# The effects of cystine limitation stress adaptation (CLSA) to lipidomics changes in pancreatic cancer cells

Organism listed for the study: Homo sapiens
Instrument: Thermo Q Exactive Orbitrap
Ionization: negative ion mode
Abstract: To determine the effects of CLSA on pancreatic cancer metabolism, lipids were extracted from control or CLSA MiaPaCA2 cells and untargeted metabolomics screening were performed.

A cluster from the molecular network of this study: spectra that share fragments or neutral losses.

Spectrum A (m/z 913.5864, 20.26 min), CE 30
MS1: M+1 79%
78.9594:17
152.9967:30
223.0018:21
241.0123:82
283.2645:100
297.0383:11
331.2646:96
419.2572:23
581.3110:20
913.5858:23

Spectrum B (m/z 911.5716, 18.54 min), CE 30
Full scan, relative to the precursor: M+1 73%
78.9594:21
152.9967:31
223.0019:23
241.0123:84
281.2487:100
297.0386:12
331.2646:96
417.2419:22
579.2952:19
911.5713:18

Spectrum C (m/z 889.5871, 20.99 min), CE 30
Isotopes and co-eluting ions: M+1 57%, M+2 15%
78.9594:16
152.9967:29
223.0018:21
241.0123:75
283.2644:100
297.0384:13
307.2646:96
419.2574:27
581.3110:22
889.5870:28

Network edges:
B to A: +2.0149, +H2
C to A: +23.9994, +C2

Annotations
A: Likely formula C49H87O13P ([M-H]-, ion C49H86O13P-).
B: Likely formula C49H85O13P ([M-H]-, ion C49H84O13P-). Class: Glycerophospholipids.
C: Main product ions: 581.3110 C27H50O11P-, 307.2646 C20H35O2-, 283.2644 C18H35O2-, 241.0123 C6H10O8P-, 223.0018 C6H8O7P-, 152.9967 C3H6O5P-. Likely formula C47H87O13P ([M-H]-, ion C47H86O13P-). Estimated probability 1.00.
